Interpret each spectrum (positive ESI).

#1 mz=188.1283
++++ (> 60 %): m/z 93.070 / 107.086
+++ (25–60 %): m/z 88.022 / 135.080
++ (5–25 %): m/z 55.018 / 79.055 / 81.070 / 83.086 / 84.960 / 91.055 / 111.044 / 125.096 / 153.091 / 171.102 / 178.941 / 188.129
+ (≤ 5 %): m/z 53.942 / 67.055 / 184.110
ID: C9H18NO3+; most likely C9H14O3 as [M+NH4]+. No structure assigned. Confidence 0.95. tR 765 s.
Annotated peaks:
- 55.018: C3H3O+
- 67.055: C5H7+
- 79.055: C6H7+
- 81.070: C6H9+
- 83.086: C6H11+
- 91.055: C7H7+ loss of C2H11NO3
- 93.070: C7H9+ loss of C2H9NO3
- 107.086: C8H11+ loss of CH7NO3
- 111.044: C6H7O2+ loss of C3H11NO
- 125.096: C8H13O+ loss of CH5NO2
- 135.080: C9H11O+ loss of 2 H2O + NH3
- 153.091: C9H13O2+ loss of H2O + NH3
- 171.102: C9H15O3+ loss of NH3
- 188.129: precursor

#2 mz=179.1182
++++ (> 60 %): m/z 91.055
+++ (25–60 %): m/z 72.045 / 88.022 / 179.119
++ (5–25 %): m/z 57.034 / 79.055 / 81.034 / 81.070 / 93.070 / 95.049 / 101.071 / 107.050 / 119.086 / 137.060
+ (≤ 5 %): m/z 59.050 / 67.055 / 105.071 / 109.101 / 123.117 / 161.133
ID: Ion formula C10H15N2O+; adduct and structure open. Likely class: Benzene and substituted derivatives. Confidence 1.00. tR 729 s.
Annotated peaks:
- 57.034: C3H5O+
- 59.050: C3H7O+
- 67.055: C5H7+
- 72.045: C3H6NO+
- 79.055: C6H7+
- 81.034: C5H5O+ loss of C5H10N2
- 81.070: C6H9+ loss of C4H6N2O
- 91.055: C7H7+ loss of C3H8N2O
- 93.070: C7H9+ loss of C3H6N2O
- 95.049: C6H7O+ loss of C4H8N2
- 101.071: C4H9N2O+ loss of C6H6
- 105.071: C8H9+ loss of C2H6N2O
- 107.050: C7H7O+ loss of C3H8N2
- 109.101: C8H13+ loss of C2H2N2O
- 119.086: C9H11+ loss of CH4N2O
- 123.117: C9H15+ loss of CN2O
- 179.119: precursor

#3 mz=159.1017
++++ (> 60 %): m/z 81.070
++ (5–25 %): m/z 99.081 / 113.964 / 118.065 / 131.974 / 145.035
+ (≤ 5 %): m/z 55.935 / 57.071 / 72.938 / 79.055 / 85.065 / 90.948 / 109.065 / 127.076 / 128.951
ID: C8H15O3+; most likely C8H14O3 as [M+H]+. No structure assigned. Confidence 0.92. tR 770 s.
Annotated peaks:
- 57.071: C4H9+
- 79.055: C6H7+ loss of C2H8O3
- 81.070: C6H9+ loss of C2H6O3
- 85.065: C5H9O+ loss of C3H6O2
- 99.081: C6H11O+ loss of C2H4O2
- 109.065: C7H9O+ loss of CH6O2
- 127.076: C7H11O2+ loss of CH4O

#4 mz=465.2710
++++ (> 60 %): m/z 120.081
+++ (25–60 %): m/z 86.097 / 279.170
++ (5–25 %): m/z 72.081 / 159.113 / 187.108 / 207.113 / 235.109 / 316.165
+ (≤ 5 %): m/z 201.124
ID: C23H37N4O6+; most likely C23H36N4O6 as [M+H]+. No structure assigned. Likely class: Polypeptides. Confidence 0.95. tR 772 s.
Annotated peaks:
- 72.081: C4H10N+
- 86.097: C5H12N+
- 120.081: C8H10N+
- 159.113: C7H15N2O2+
- 187.108: C8H15N2O3+
- 201.124: C9H17N2O3+
- 207.113: C11H15N2O2+
- 235.109: C12H15N2O3+
- 279.170: C15H23N2O3+
- 316.165: C14H24N2O6+•
Candidates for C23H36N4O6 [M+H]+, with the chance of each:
- CC(C)CC(NC(=O)C(Cc1ccccc1)NC(=O)C(CO)NC(=O)C(N)C(C)C)C(=O)O (in silico), p=0.11
- CCC(C)C(NC(=O)C(Cc1ccccc1)NC(=O)C(CO)NC(=O)C(N)C(C)C)C(=O)O (in silico), p=0.05
- other, p=0.84

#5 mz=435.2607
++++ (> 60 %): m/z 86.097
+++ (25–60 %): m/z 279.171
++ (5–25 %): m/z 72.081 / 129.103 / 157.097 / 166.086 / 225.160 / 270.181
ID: C22H35N4O5+; most likely C22H34N4O5 as [M+H]+. No structure assigned. Likely class: Polypeptides. Confidence 0.99. tR 789 s.
Annotated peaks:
- 72.081: C4H10N+
- 86.097: C5H12N+
- 129.103: C6H13N2O+
- 157.097: C7H13N2O2+
- 166.086: C9H12NO2+
- 225.160: C12H21N2O2+
- 270.181: C13H24N3O3+
- 279.171: C15H23N2O3+
Candidates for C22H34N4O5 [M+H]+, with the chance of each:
- CC(C)CC(NC(=O)CNC(=O)C(N)C(C)C)C(=O)NC(Cc1ccccc1)C(=O)O (in silico), p=0.14
- other, p=0.86

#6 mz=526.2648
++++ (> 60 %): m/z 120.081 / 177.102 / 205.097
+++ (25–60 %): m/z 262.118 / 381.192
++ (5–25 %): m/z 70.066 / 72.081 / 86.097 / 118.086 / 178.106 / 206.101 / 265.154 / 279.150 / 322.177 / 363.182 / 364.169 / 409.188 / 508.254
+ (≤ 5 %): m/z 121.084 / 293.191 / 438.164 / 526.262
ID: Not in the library, but it fragments like PheGlyGlyPhe (NC(Cc1ccccc1)C(=O)NCC(=O)NCC(=O)NC(Cc1ccccc1)C(=O)O) offset by +99.0684 = +C5H9NO. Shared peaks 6, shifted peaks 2. So [M+H]+ of C27H35N5O6. Treat the relationship as a lead only. tR 801 s.
Annotated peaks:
- 120.081: C8H10N+
- 177.102: C10H13N2O+
- 205.097: C11H13N2O2+
- 262.118: C13H16N3O3+
- 265.154: C12H19N5O2+•
- 322.177: C16H24N3O4+
- 381.192: C21H25N4O3+
- 409.188: C22H25N4O4+
- 526.262: precursor

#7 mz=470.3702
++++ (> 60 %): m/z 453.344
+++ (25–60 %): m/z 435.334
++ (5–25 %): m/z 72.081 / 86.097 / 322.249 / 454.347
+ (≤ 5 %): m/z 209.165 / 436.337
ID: C24H48N5O4+; most likely C24H44N4O4 as [M+NH4]+. No structure assigned. Confidence 0.76. tR 739 s.
Annotated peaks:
- 72.081: C4H10N+
- 86.097: C5H12N+
- 209.165: C12H21N2O+
- 322.249: C18H32N3O2+
- 435.334: C24H43N4O3+ loss of H2O + NH3
- 453.344: C24H45N4O4+ loss of NH3
Candidates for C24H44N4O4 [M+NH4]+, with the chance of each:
- O=C1CCCCCNC(=O)CCCCCNC(=O)CCCCCNC(=O)CCCCCN1, p=0.34
- CC(C)CC1NC(=O)C(CC(C)C)NC(=O)C(CC(C)C)NC(=O)C(CC(C)C)NC1=O, p=0.06
- other, p=0.60

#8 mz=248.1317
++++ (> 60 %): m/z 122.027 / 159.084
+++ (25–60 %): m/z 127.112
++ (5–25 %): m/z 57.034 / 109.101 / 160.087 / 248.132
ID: C11H22NO3S+; most likely C11H21NO3S as [M+H]+. No structure assigned. Likely class: Carboxylic acids and derivatives. Confidence 0.99. tR 785 s.
Annotated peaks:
- 57.034: C3H5O+
- 109.101: C8H13+
- 122.027: C3H8NO2S+
- 127.112: C8H15O+
- 159.084: C8H15OS+ loss of C3H7NO2
- 248.132: precursor
Candidates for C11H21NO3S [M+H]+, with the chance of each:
- CCCCCC(=O)CCSCC(N)C(=O)O (in silico), p=0.10
- other, p=0.90

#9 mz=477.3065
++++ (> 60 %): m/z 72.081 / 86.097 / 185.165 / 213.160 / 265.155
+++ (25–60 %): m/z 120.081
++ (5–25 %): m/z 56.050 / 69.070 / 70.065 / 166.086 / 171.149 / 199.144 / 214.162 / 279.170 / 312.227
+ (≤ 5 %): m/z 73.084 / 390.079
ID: C25H41N4O5+; most likely C25H40N4O5 as [M+H]+. No structure assigned. Likely class: Polypeptides. Confidence 0.99. tR 803 s.
Annotated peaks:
- 56.050: C3H6N+
- 69.070: C5H9+
- 70.065: C4H8N+
- 72.081: C4H10N+
- 86.097: C5H12N+
- 120.081: C8H10N+
- 166.086: C9H12NO2+
- 171.149: C9H19N2O+
- 185.165: C10H21N2O+
- 199.144: C10H19N2O2+
- 213.160: C11H21N2O2+
- 265.155: C14H21N2O3+
- 279.170: C15H23N2O3+
Candidates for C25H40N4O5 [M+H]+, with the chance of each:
- CCC(C)C(N)C(=O)NC(C(=O)NC(C(=O)NC(Cc1ccccc1)C(=O)O)C(C)C)C(C)C (in silico), p=0.19
- CC(C)CC(N)C(=O)NC(C(=O)NC(C(=O)NC(Cc1ccccc1)C(=O)O)C(C)C)C(C)C (in silico), p=0.03
- other, p=0.78

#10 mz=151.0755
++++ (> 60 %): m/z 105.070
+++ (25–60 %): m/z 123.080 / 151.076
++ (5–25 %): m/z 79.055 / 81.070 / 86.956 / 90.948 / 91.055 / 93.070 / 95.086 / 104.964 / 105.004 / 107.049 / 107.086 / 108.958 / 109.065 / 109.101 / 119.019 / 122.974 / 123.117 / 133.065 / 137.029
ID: Ion formula C9H11O2+; adduct and structure open. Confidence 1.00. tR 750 s.
Annotated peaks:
- 79.055: C6H7+ loss of C3H4O2
- 81.070: C6H9+ loss of C3H2O2
- 91.055: C7H7+ loss of C2H4O2
- 93.070: C7H9+ loss of C2H2O2
- 95.086: C7H11+ loss of C2O2
- 105.070: C8H9+ loss of CH2O2
- 107.049: C7H7O+ loss of C2H4O
- 107.086: C8H11+ loss of CO2
- 109.065: C7H9O+ loss of C2H2O
- 123.080: C8H11O+ loss of CO
- 133.065: C9H9O+ loss of H2O
- 151.076: precursor

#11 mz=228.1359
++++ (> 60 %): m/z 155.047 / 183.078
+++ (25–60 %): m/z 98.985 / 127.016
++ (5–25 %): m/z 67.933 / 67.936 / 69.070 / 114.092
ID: C8H23NO4P+; most likely C8H19O4P as [M+NH4]+. No structure assigned. Likely class: Organic phosphoric acids and derivatives. Confidence 0.96. tR 801 s.
Annotated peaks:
- 69.070: C5H9+
- 98.985: H4O4P+
- 127.016: C2H8O4P+
- 155.047: C4H12O4P+ loss of C4H11N
- 183.078: C6H16O4P+ loss of C2H7N
Candidates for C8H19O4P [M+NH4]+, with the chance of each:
- butyl diethyl phosphate, CCCCOP(=O)(OCC)OCC, p=0.40
- diethyl 2-methylpropyl phosphate, CCOP(=O)(OCC)OCC(C)C, p=0.03
- other, p=0.57

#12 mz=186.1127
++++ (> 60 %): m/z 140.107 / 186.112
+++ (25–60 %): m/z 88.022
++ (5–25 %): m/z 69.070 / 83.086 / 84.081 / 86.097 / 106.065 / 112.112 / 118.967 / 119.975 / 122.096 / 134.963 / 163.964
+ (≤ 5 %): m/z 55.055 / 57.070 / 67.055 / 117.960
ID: C9H16NO3+; most likely C9H15NO3 as [M+H]+. No structure assigned. Likely class: Carboxylic acids and derivatives. Confidence 0.87. tR 746 s.
Annotated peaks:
- 55.055: C4H7+
- 57.070: C4H9+
- 67.055: C5H7+
- 69.070: C5H9+
- 83.086: C6H11+
- 84.081: C5H10N+
- 86.097: C5H12N+
- 106.065: C7H8N+ loss of C2H8O3
- 112.112: C7H14N+ loss of C2H2O3
- 122.096: C8H12N+ loss of CH2O2 + H2O
- 140.107: C8H14NO+ loss of CH2O2
- 186.112: precursor

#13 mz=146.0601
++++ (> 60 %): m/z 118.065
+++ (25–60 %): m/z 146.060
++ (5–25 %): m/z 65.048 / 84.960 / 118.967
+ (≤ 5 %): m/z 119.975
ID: Ion formula C9H8NO+; adduct and structure open. Confidence 1.00. tR 739 s.
Annotated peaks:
- 118.065: C8H8N+ loss of CO
- 146.060: precursor

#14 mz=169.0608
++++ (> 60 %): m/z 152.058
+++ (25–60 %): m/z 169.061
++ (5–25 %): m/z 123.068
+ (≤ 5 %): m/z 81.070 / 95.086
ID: C7H9N2O3+; most likely C7H8N2O3 as [M+H]+. No structure assigned. Likely class: Benzene and substituted derivatives. Confidence 1.00. tR 755 s.
Annotated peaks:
- 81.070: C6H9+ loss of CN2O3
- 152.058: C7H8N2O2+•
- 169.061: precursor
Candidates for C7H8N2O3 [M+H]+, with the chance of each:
- 2-methoxy-5-nitroaniline, COc1ccc([N+](=O)[O-])cc1N, p=0.35
- 2-Methoxy-4-nitroaniline, COc1cc([N+](=O)[O-])ccc1N, p=0.27
- other, p=0.38

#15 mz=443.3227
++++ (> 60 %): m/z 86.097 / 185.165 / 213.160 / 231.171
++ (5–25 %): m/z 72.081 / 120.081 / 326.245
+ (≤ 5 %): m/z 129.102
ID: C22H43N4O5+; most likely C22H42N4O5 as [M+H]+. No structure assigned. Likely class: Polypeptides. Confidence 0.97. tR 764 s.
Annotated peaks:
- 72.081: C4H10N+
- 86.097: C5H12N+
- 120.081: C8H10N+
- 129.102: C6H13N2O+
- 185.165: C10H21N2O+
- 213.160: C11H21N2O2+
- 231.171: C11H23N2O3+
- 326.245: C17H32N3O3+
Candidates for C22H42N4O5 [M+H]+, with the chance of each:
- CC(C)CC(NC(=O)C(NC(=O)C(CC(C)C)NC(=O)C(N)C(C)C)C(C)C)C(=O)O, p=0.11
- other, p=0.89

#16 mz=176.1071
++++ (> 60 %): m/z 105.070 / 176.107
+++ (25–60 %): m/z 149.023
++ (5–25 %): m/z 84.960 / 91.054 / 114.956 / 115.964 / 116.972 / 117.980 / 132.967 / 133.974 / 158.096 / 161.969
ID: Ion formula C11H14NO+; adduct and structure open. Confidence 0.94. tR 792 s.
Annotated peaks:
- 91.054: C7H7+ loss of C4H7NO
- 105.070: C8H9+ loss of C3H5NO
- 158.096: C11H12N+ loss of H2O
- 176.107: precursor

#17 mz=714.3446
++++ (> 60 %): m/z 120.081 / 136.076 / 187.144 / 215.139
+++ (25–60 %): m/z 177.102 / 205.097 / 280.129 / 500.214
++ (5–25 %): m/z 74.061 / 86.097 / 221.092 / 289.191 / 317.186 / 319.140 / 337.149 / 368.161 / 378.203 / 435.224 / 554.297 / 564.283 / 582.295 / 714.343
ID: C34H48N7O10+; most likely C34H47N7O10 as [M+H]+. No structure assigned. Confidence 0.97. tR 739 s.
Annotated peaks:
- 74.061: C3H8NO+
- 86.097: C5H12N+
- 120.081: C8H10N+
- 136.076: C8H10NO+
- 177.102: C10H13N2O+
- 187.144: C9H19N2O2+
- 205.097: C11H13N2O2+
- 215.139: C10H19N2O3+
- 221.092: C11H13N2O3+
- 280.129: C13H18N3O4+
- 317.186: C18H25N2O3+
- 337.149: C14H25O9+
- 368.161: C20H22N3O4+
- 378.203: C19H28N3O5+
- 500.214: C24H30N5O7+
- 714.343: precursor

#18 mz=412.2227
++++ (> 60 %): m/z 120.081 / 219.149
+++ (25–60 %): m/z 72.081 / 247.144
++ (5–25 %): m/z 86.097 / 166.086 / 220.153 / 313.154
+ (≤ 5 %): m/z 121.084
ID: C23H30N3O4+; most likely C23H29N3O4 as [M+H]+. No structure assigned. Confidence 0.99. tR 766 s.
Annotated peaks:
- 72.081: C4H10N+
- 86.097: C5H12N+
- 120.081: C8H10N+
- 166.086: C9H12NO2+
- 219.149: C13H19N2O+
- 247.144: C14H19N2O2+
- 313.154: C18H21N2O3+ loss of C5H9NO
Candidates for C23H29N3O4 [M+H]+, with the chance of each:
- Val-Phe-Phe, CC(C)C(N)C(=O)NC(Cc1ccccc1)C(=O)NC(Cc1ccccc1)C(=O)O, p=0.30
- Phe-Val-Phe, CC(C)C(NC(=O)C(N)Cc1ccccc1)C(=O)NC(Cc1ccccc1)C(=O)O, p=0.04
- other, p=0.66

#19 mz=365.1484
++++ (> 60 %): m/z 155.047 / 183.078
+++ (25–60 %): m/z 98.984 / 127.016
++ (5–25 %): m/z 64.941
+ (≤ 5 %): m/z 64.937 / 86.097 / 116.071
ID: Ion formula C12H31O8P2+; adduct and structure open. Likely class: Organic phosphoric acids and derivatives. Confidence 1.00. tR 801 s.
Annotated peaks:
- 98.984: H4O4P+
- 127.016: C2H8O4P+
- 155.047: C4H12O4P+
- 183.078: C6H16O4P+

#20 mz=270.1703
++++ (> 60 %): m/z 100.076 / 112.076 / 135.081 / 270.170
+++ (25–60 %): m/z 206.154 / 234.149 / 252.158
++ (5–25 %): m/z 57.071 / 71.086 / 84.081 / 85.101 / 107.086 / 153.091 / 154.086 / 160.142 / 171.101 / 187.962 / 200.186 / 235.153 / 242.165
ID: C14H24NO4+; most likely C14H23NO4 as [M+H]+. No structure assigned. Confidence 0.94. tR 782 s.
Annotated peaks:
- 57.071: C4H9+
- 71.086: C5H11+
- 84.081: C5H10N+
- 85.101: C6H13+
- 100.076: C5H10NO+
- 107.086: C8H11+
- 112.076: C6H10NO+
- 135.081: C9H11O+
- 153.091: C9H13O2+
- 154.086: C8H12NO2+
- 171.101: C9H15O3+ loss of C5H9NO
- 206.154: C13H20NO+ loss of CH2O2 + H2O
- 234.149: C14H20NO2+ loss of 2 H2O
- 270.170: precursor

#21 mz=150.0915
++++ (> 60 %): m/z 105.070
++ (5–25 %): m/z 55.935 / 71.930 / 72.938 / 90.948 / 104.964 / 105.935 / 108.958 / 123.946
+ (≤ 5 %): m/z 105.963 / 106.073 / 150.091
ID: Ion formula C9H12NO+; adduct and structure open. Confidence 0.92. tR 737 s.
Annotated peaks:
- 105.070: C8H9+ loss of CH3NO
- 150.091: precursor

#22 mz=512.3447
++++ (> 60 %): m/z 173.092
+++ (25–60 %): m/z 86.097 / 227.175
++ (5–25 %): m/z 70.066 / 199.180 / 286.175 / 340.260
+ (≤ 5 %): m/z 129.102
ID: C25H46N5O6+; most likely C25H45N5O6 as [M+H]+. No structure assigned. Likely class: Polypeptides. Confidence 0.99. tR 760 s.
Annotated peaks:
- 70.066: C4H8N+
- 86.097: C5H12N+
- 129.102: C6H13N2O+
- 173.092: C7H13N2O3+
- 199.180: C11H23N2O+
- 227.175: C12H23N2O2+
- 340.260: C18H34N3O3+

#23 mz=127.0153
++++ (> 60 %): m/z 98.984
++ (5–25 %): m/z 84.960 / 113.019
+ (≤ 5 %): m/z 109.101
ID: Ion formula C2H8O4P+; adduct and structure open. Possibly formed in the source. Confidence 0.95. tR 801 s.
Annotated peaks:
- 98.984: H4O4P+ loss of C2H4

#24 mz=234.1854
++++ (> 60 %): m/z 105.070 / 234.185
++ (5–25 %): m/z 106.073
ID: Ion formula C15H24NO+; adduct and structure open. Confidence 0.99. tR 775 s.
Annotated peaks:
- 105.070: C8H9+
- 234.185: precursor

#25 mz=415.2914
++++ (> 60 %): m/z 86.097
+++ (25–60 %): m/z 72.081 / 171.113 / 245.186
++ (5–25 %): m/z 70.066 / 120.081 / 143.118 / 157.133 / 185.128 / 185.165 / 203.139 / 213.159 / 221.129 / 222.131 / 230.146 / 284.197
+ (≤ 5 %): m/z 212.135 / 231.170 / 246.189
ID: C20H39N4O5+; most likely C20H38N4O5 as [M+H]+. No structure assigned. Confidence 0.94. tR 731 s.
Annotated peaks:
- 70.066: C4H8N+
- 72.081: C4H10N+
- 86.097: C5H12N+
- 120.081: C8H10N+
- 143.118: C7H15N2O+
- 157.133: C8H17N2O+
- 171.113: C8H15N2O2+
- 185.128: C9H17N2O2+
- 185.165: C10H21N2O+
- 203.139: C9H19N2O3+
- 213.159: C11H21N2O2+
- 221.129: C12H17N2O2+
- 231.170: C11H23N2O3+
- 245.186: C12H25N2O3+
- 284.197: C14H26N3O3+

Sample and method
Organism or sample type: Pavona decussata
Mass spectrometer: ThermoTM Q-ExactiveTM mass spectrometer
Preparation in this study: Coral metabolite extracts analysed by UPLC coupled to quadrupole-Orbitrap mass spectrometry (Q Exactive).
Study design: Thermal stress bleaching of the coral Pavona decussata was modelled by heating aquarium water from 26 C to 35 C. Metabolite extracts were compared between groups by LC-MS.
Run details: material: coral
Data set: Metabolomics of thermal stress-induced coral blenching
